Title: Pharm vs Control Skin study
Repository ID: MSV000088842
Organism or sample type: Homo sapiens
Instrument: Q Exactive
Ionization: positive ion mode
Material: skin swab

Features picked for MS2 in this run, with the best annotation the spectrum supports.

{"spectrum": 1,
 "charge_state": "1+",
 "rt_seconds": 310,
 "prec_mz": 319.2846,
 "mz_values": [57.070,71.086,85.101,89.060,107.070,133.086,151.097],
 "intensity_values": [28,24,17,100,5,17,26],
 "annotation": ["C4H9+","C5H11+","C6H13+","","C4H11O3+","","C6H15O4+"]}
Annotation: [M+H]+, C18H38O4, CCCCCCCCCCCCOCCOCCOCCO, Triethylene Glycol Monododecyl Ether [level 2] The spectrum does not place double bonds or branches.

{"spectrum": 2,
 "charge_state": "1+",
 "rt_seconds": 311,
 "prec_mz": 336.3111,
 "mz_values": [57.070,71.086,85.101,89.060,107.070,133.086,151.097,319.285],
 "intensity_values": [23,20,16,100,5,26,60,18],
 "annotation": ["C4H9+","C5H11+","C6H13+","","C4H11O3+","","C6H15O4+","C18H39O4+ loss of NH3"]}
Annotation: [M+NH4]+ of C18H38O4: Triethylene Glycol Monododecyl Ether, CCCCCCCCCCCCOCCOCCOCCO, or an isomer much like it. Likely class: Organooxygen compounds. Confidence 0.93.
Structure candidates for C18H38O4 [M+NH4]+, most likely first: Triethylene Glycol Monododecyl Ether, CCCCCCCCCCCCOCCOCCOCCO: 36%; 2-[2-[2-(10-methylundecoxy)ethoxy]ethoxy]ethanol, CC(C)CCCCCCCCCOCCOCCOCCO: 6%; 2-[2-[2-(3-methylundecoxy)ethoxy]ethoxy]ethanol, CCCCCCCCC(C)CCOCCOCCOCCO: 5%; 2-[2-[2-(9-methylundecoxy)ethoxy]ethoxy]ethanol, CCC(C)CCCCCCCCOCCOCCOCCO: 4%; 2-[2-[2-(5-methylundecoxy)ethoxy]ethoxy]ethanol, CCCCCCC(C)CCCCOCCOCCOCCO: 3%; other: 46%

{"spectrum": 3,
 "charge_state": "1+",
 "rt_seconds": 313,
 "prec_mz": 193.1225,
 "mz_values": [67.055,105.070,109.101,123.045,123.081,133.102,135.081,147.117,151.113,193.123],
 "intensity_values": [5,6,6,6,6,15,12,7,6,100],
 "annotation": ["C5H7+","C8H9+ loss of C4H8O2","C8H13+ loss of C4H4O2","C7H7O2+ loss of C5H10","C8H11O+ loss of C4H6O","C10H13+ loss of C2H4O2","C9H11O+ loss of C3H6O","C11H15+ loss of CH2O2","C10H15O+ loss of C2H2O","precursor"]}
Annotation: Composition C12H17O2+; not identified further. Confidence 0.99.
Structure candidates, most likely first: 5,5-dimethyl-3-[(E)-3-oxobut-1-enyl]cyclohex-2-en-1-one, CC(=O)C=CC1=CC(=O)CC(C)(C)C1 as [M+H]+: 21%; Jasmonic acid, CCC=CCC1C(=O)CCC1CC(=O)O as [M+H-H2O]+: 6%; 4,4-dimethyl-3-[(E)-3-oxobut-1-enyl]cyclohex-2-en-1-one, CC(=O)C=CC1=CC(=O)CCC1(C)C as [M+H]+: 3%; 3,5-dimethyl-4-[(E)-3-oxobut-1-enyl]cyclohex-2-en-1-one, CC(=O)C=CC1C(C)=CC(=O)CC1C as [M+H]+: 3%; other: 67%

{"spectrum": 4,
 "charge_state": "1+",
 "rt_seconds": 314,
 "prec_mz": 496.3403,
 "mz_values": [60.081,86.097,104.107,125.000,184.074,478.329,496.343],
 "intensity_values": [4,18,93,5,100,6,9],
 "annotation": ["C3H10N+","C5H12N+","C5H14NO+","C2H6O4P+","C5H15NO4P+","C24H49NO6P+ loss of H2O","precursor"]}
Annotation: LPC 16:0, C24H50NO7P, [M+H]+; lysophosphatidylcholine by its class-specific fragments.

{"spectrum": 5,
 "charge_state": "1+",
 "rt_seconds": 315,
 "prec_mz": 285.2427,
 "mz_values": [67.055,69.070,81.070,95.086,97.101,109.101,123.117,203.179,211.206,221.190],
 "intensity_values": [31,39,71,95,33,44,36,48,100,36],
 "annotation": ["C5H7+","C5H9+","C6H9+","C7H11+","C7H13+","C8H13+","C9H15+","C15H23+ loss of C2H10O3","C14H27O+ loss of C3H6O2","C15H25O+ loss of C2H8O2"]}
Annotation: C17H33O3+; most likely C17H32O3 as [M+H]+. No structure assigned. Confidence 0.75.

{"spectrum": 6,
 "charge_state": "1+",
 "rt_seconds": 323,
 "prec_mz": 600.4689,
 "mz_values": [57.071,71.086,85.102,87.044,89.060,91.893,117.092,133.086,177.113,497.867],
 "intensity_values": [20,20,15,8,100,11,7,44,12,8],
 "annotation": ["C4H9+","C5H11+","C6H13+","","C4H9O2+","","C6H13O2+","C6H13O3+","C8H17O4+",""]}
Annotation: [M+NH4]+, C30H62O10, CCCCCCCCCCCCOCCOCCOCCOCCOCCOCCOCCOCCOCCO, Polidocanol [level 2] Chain isomers are possible. Compound class: Organic oxygen compounds / Organooxygen compounds.

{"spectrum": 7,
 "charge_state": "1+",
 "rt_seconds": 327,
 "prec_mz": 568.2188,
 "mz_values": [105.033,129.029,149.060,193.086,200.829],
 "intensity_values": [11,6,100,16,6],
 "annotation": ["C7H5O+","","C9H9O2+","C11H13O3+",""]}
Annotation: C30H34NO10+; most likely C30H30O10 as [M+NH4]+. No structure assigned. Confidence 0.99.
Structure candidates for C30H30O10 [M+NH4]+, most likely first: O=C(OCCOCCOC(=O)c1ccccc1C(=O)OCCOCCOC(=O)c1ccccc1)c1ccccc1 (in silico): 19%; other: 81%

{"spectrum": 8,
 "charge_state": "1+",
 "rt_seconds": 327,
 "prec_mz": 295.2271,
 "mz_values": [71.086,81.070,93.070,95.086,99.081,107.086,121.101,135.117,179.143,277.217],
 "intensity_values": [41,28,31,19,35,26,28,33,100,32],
 "annotation": ["C5H11+","C6H9+","C7H9+","C7H11+","C6H11O+","C8H11+","C9H13+","C10H15+","C12H19O+","C18H29O2+ loss of H2O"]}
Annotation: [M+H]+ of FA 18:3;O, C18H30O3; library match, given at the level the spectrum supports. Compound class: fatty acid.
